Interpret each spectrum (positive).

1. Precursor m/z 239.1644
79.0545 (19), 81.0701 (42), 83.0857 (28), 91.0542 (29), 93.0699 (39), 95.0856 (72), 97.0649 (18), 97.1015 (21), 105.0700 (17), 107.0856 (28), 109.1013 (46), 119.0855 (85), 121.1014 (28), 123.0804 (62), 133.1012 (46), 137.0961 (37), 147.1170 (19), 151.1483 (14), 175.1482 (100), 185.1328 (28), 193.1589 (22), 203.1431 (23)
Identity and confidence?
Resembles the [M+H-H2O]+ spectrum of Brassylic acid (O=C(O)CCCCCCCCCCCC(=O)O, m/z 227.1642); the precursor differs by +C. Ion formula C14H23O3+. The scaffold is a hypothesis. Elutes at 524 s.
Peaks:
  79.0545: C6H7+
  81.0701: C6H9+
  83.0857: C6H11+
  91.0542: C7H7+
  93.0699: C7H9+
  95.0856: C7H11+
  97.0649: C6H9O+
  97.1015: C7H13+
  105.0700: C8H9+
  107.0856: C8H11+
  109.1013: C8H13+
  119.0855: C9H11+
  121.1014: C9H13+
  123.0804: C8H11O+
  133.1012: C10H13+
  137.0961: C9H13O+
  147.1170: C11H15+ (loss of C3H8O3)
  175.1482: C13H19+ (loss of CH2O2 + H2O)
  185.1328: C14H17+ (loss of 3 H2O)
  193.1589: C13H21O+ (loss of CH2O2)
  203.1431: C14H19O+ (loss of 2 H2O)

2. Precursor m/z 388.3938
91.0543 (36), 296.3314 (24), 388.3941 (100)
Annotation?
The ion is C27H50N+. Class: Benzene and substituted derivatives. Elutes at 644 s.
Peaks:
  91.0543: C7H7+
  296.3314: C20H42N+ (loss of C7H8)
  388.3941: C27H50N+ precursor

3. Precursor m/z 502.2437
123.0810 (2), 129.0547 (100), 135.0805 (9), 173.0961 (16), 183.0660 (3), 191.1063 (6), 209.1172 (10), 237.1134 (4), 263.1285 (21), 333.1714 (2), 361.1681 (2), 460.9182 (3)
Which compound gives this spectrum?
C27H36NO8+; most likely C27H32O8 as [M+NH4]+. No structure assigned. Class: Benzene and substituted derivatives. Elutes at 590 s.
Possible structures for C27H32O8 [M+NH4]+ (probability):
  C=CC(=O)OCC(O)COc1ccc(C(C)(C)c2ccc(OCC(O)COC(=O)C=C)cc2)cc1 45%
  C=CC(=O)OCC(O)COc1ccccc1C(C)(C)c1ccccc1OCC(O)COC(=O)C=C 5%
  other 50%
Peaks:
  129.0547: C6H9O3+
  135.0805: C9H11O+
  173.0961: C12H13O+
  191.1063: C12H15O2+
  209.1172: C12H17O3+
  237.1134: C13H17O4+
  263.1285: C15H19O4+

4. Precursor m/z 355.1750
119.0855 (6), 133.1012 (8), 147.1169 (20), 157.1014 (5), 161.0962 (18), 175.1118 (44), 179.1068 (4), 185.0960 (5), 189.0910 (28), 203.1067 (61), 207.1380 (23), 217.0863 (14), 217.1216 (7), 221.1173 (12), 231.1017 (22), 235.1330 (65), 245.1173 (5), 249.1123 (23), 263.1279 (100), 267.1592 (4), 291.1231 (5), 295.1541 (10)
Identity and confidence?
C18H27O7+; most likely C18H26O7 as [M+H]+. No structure assigned. Elutes at 587 s.
Peaks:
  119.0855: C9H11+
  133.1012: C10H13+
  147.1169: C11H15+
  157.1014: C12H13+
  161.0962: C11H13O+
  175.1118: C12H15O+
  185.0960: C13H13O+
  189.0910: C12H13O2+
  203.1067: C13H15O2+
  207.1380: C13H19O2+
  217.1216: C14H17O2+
  221.1173: C13H17O3+
  235.1330: C14H19O3+
  245.1173: C15H17O3+
  249.1123: C14H17O4+
  263.1279: C15H19O4+ (loss of C3H8O3)
  291.1231: C16H19O5+ (loss of C2H8O2)
  295.1541: C16H23O5+ (loss of C2H4O2)

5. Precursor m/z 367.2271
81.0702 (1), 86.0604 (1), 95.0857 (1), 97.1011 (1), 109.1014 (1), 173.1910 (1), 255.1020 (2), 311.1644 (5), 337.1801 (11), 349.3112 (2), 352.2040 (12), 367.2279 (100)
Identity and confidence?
The ion is C24H31O3+. Elutes at 671 s.
Peaks:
  81.0702: C6H9+
  95.0857: C7H11+
  97.1011: C7H13+
  109.1014: C8H13+
  255.1020: C16H15O3+
  311.1644: C20H23O3+ (loss of C4H8)
  337.1801: C22H25O3+ (loss of C2H6)
  352.2040: C23H28O3+•
  367.2279: C24H31O3+ precursor

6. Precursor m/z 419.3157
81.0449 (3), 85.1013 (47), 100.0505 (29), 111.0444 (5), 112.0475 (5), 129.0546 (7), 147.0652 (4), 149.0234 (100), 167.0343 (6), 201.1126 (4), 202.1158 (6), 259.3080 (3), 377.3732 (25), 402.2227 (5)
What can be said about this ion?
C26H43O4+; most likely C26H42O4 as [M+H]+. No structure assigned. Class: Benzene and substituted derivatives. Elutes at 744 s.
Possible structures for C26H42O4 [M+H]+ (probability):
  Diisononyl phthalate, CC(C)CCCCCCOC(=O)c1ccccc1C(=O)OCCCCCCC(C)C 25%
  Bis(3,5,5-trimethylhexyl) phthalate, CC(CCOC(=O)c1ccccc1C(=O)OCCC(C)CC(C)(C)C)CC(C)(C)C 8%
  Dinonyl phthalate, CCCCCCCCCOC(=O)c1ccccc1C(=O)OCCCCCCCCC 6%
  bis(4,5-dimethylheptyl) benzene-1,2-dicarboxylate, CCC(C)C(C)CCCOC(=O)c1ccccc1C(=O)OCCCC(C)C(C)CC 4%
  Octyl decyl phthalate, CCCCCCCCCCOC(=O)c1ccccc1C(=O)OCCCCCCCC 4%
  other 53%
Peaks:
  85.1013: C6H13+
  111.0444: C6H7O2+
  129.0546: C6H9O3+
  147.0652: C6H11O4+
  149.0234: C8H5O3+
  167.0343: C8H7O4+
  201.1126: C10H17O4+

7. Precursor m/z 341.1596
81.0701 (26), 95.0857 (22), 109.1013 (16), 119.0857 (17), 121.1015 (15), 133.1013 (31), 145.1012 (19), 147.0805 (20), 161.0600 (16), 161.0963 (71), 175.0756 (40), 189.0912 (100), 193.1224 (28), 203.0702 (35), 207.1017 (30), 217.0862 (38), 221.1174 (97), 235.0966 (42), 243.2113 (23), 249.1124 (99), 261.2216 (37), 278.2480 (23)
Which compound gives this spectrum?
C17H25O7+; most likely C17H24O7 as [M+H]+. No structure assigned. Elutes at 594 s.
Peaks:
  81.0701: C6H9+
  95.0857: C7H11+
  109.1013: C8H13+
  119.0857: C9H11+
  121.1015: C9H13+
  133.1013: C10H13+
  145.1012: C11H13+
  147.0805: C10H11O+
  161.0600: C10H9O2+
  161.0963: C11H13O+
  175.0756: C11H11O2+
  189.0912: C12H13O2+
  193.1224: C12H17O2+
  207.1017: C12H15O3+
  221.1174: C13H17O3+
  235.0966: C13H15O4+
  249.1124: C14H17O4+ (loss of C3H8O3)

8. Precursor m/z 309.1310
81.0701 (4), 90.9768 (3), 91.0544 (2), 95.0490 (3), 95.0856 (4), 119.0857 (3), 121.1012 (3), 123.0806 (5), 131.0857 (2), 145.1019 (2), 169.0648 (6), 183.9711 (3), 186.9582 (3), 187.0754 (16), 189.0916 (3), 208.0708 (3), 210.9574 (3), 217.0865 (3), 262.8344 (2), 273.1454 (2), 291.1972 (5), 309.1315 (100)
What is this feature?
The ion is C14H22NaO6+. This ion alone may not settle the call. Elutes at 554 s.
Peaks:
  81.0701: C6H9+
  91.0544: C7H7+
  95.0490: C6H7O+
  95.0856: C7H11+
  119.0857: C9H11+
  121.1012: C9H13+
  123.0806: C8H11O+
  131.0857: C10H11+
  145.1019: C11H13+
  169.0648: C12H9O+
  187.0754: C12H11O2+
  189.0916: C12H13O2+
  217.0865: C13H13O3+ (loss of CH9NaO3)
  309.1315: C14H22NaO6+ precursor

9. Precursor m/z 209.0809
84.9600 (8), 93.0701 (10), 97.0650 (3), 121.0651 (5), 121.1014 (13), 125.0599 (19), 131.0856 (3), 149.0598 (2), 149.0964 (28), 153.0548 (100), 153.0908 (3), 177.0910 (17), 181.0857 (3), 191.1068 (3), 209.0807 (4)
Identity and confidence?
The ion is C11H13O4+. Elutes at 562 s.
Peaks:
  93.0701: C7H9+
  121.0651: C8H9O+ (loss of C3H4O3)
  121.1014: C9H13+ (loss of C2O4)
  125.0599: C7H9O2+ (loss of C4H4O2)
  153.0548: C8H9O3+ (loss of C3H4O)
  209.0807: C11H13O4+ precursor

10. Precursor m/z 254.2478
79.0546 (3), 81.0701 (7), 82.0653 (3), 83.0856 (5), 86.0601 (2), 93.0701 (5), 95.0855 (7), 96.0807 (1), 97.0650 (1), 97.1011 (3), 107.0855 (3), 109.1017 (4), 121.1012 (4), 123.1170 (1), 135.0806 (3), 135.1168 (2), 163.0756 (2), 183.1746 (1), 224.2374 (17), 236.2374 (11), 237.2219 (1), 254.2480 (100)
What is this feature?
The ion is C16H32NO+. Elutes at 538 s.
Peaks:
  79.0546: C6H7+
  81.0701: C6H9+
  82.0653: C5H8N+
  83.0856: C6H11+
  86.0601: C4H8NO+
  93.0701: C7H9+
  95.0855: C7H11+
  96.0807: C6H10N+
  97.0650: C6H9O+
  97.1011: C7H13+
  107.0855: C8H11+
  109.1017: C8H13+
  121.1012: C9H13+
  123.1170: C9H15+
  135.1168: C10H15+
  183.1746: C12H23O+ (loss of C4H9N)
  224.2374: C15H30N+ (loss of CH2O)
  236.2374: C16H30N+ (loss of H2O)
  237.2219: C16H29O+ (loss of NH3)
  254.2480: C16H32NO+ precursor

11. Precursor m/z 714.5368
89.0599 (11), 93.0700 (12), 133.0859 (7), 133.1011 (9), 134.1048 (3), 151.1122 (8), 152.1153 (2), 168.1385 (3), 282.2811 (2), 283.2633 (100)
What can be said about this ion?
C36H76NO12+; most likely C36H72O12 as [M+NH4]+. No structure assigned. Class: Fatty Acyls. Elutes at 691 s.
Possible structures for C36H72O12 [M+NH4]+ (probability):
  CCCCCCCCCCCCCCCC(=O)OCCOCCOCCOCCOCCOCCOCCOCCOCCOCCO 51%
  other 49%
Peaks:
  89.0599: C4H9O2+
  93.0700: C7H9+
  133.0859: C6H13O3+
  133.1011: C10H13+
  151.1122: C10H15O+
  283.2633: C18H35O2+

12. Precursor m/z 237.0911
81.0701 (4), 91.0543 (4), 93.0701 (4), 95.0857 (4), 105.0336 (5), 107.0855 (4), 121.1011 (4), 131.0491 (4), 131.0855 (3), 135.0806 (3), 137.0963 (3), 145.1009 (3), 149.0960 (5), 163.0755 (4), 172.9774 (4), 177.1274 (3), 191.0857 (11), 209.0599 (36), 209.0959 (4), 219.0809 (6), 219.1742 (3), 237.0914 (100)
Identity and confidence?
Best ion formula, uncertain: C16H13O2+. Elutes at 559 s.
Peaks:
  91.0543: C7H7+
  105.0336: C7H5O+
  131.0491: C9H7O+
  191.0857: C15H11+ (loss of CH2O2)
  209.0599: C14H9O2+ (loss of C2H4)
  209.0959: C15H13O+ (loss of CO)
  219.0809: C16H11O+ (loss of H2O)
  237.0914: C16H13O2+ precursor

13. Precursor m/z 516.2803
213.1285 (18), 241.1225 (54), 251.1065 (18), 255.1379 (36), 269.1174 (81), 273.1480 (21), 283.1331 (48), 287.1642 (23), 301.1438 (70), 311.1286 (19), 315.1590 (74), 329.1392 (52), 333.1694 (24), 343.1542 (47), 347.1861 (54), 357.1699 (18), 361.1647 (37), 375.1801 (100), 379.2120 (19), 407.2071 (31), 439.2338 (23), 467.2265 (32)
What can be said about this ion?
C24H37F3N5O4+ fits the precursor and fragments; [M+H]+ of C24H36F3N5O4. Structure not assigned. Elutes at 617 s.
Peaks:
  241.1225: C16H17O2+
  251.1065: C17H15O2+
  255.1379: C17H19O2+
  269.1174: C17H17O3+
  273.1480: C17H21O3+
  283.1331: C18H19O3+
  287.1642: C18H23O3+
  301.1438: C18H21O4+
  311.1286: C14H18FN3O4+•
  315.1590: C19H23O4+
  343.1542: C21H20F3N+•
  347.1861: C21H24F3N+•
  357.1699: C22H22F3N+•
  361.1647: C21H22F3NO+•
  375.1801: C22H24F3NO+•
  379.2120: C22H28F3NO+•
  467.2265: C23H30F3N4O3+ (loss of CH7NO)

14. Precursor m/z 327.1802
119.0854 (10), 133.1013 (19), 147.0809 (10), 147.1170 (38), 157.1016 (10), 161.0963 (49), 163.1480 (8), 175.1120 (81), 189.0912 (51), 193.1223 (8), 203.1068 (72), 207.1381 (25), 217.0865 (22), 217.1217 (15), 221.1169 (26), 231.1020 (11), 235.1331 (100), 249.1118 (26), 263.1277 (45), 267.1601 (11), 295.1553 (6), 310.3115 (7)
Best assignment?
C17H27O6+; most likely C17H26O6 as [M+H]+. No structure assigned. Elutes at 591 s.
Peaks:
  119.0854: C9H11+
  133.1013: C10H13+
  147.0809: C10H11O+
  147.1170: C11H15+
  157.1016: C12H13+
  161.0963: C11H13O+
  163.1480: C12H19+
  175.1120: C12H15O+
  193.1223: C12H17O2+
  207.1381: C13H19O2+
  217.1217: C14H17O2+
  221.1169: C13H17O3+
  231.1020: C14H15O3+ (loss of C3H12O3)
  235.1331: C14H19O3+ (loss of C3H8O3)
  249.1118: C14H17O4+ (loss of C3H10O2)
  263.1277: C15H19O4+ (loss of C2H8O2)
  267.1601: C15H23O4+ (loss of C2H4O2)

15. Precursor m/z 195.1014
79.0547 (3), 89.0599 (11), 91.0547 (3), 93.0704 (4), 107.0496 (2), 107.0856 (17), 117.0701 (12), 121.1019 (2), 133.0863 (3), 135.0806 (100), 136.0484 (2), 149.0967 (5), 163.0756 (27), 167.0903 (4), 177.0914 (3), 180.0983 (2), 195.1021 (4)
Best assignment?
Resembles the [M+H]+ spectrum of 2,6-Dimethoxy-4-methylphenol (COc1cc(C)cc(OC)c1O, m/z 169.0859); the precursor differs by +C2H2. That gives C11H14O3 ([M+H]+). Suggests C2H2 more (two carbons and a double bond). Treat the relationship as a lead only. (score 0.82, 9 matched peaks). Elutes at 574 s.
Peaks:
  79.0547: C6H7+
  91.0547: C7H7+
  93.0704: C7H9+
  107.0496: C7H7O+ (loss of C4H8O2)
  107.0856: C8H11+ (loss of C3H4O3)
  117.0701: C9H9+ (loss of C2H6O3)
  135.0806: C9H11O+ (loss of C2H4O2)
  163.0756: C10H11O2+ (loss of CH4O)
  195.1021: C11H15O3+ precursor

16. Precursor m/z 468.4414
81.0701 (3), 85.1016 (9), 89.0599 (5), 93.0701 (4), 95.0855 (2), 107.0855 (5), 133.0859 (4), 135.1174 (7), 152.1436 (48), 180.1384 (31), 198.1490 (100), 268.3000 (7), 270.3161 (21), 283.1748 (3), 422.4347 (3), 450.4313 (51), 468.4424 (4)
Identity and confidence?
C29H58NO3+; most likely C29H57NO3 as [M+H]+. No structure assigned. Class: Fatty Acyls. Elutes at 760 s.
Possible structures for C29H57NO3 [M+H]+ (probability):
  CCCCCCCCCCCCCCCCCCNC(=O)CCCCCCCCCC(=O)O (in silico) 11%
  other 89%
Peaks:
  85.1016: C6H13+
  107.0855: C8H11+
  135.1174: C10H15+
  152.1436: C10H18N+
  180.1384: C11H18NO+
  198.1490: C11H20NO2+
  268.3000: C18H38N+
  270.3161: C18H40N+
  450.4313: C29H56NO2+ (loss of H2O)
  468.4424: C29H58NO3+ precursor

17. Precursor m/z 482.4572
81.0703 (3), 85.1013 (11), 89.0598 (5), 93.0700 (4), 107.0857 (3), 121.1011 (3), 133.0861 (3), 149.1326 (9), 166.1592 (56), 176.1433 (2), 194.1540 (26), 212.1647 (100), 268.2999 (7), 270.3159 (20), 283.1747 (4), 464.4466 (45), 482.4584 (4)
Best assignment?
C30H60NO3+; most likely C30H59NO3 as [M+H]+. No structure assigned. Elutes at 783 s.
Peaks:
  85.1013: C6H13+
  149.1326: C11H17+
  166.1592: C11H20N+
  194.1540: C12H20NO+
  212.1647: C12H22NO2+
  268.2999: C18H38N+
  270.3159: C18H40N+
  464.4466: C30H58NO2+ (loss of H2O)
  482.4584: C30H60NO3+ precursor

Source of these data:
Source given for the study: environmental samples
MS platform: Q Exactive
Study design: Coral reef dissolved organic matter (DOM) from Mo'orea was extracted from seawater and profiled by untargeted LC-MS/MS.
Material: seawater DOM (PPL extract)
Setting: coral reef, Mo'orea
Method: Q Exactive LC-MS/MS, PPL extract
Dataset: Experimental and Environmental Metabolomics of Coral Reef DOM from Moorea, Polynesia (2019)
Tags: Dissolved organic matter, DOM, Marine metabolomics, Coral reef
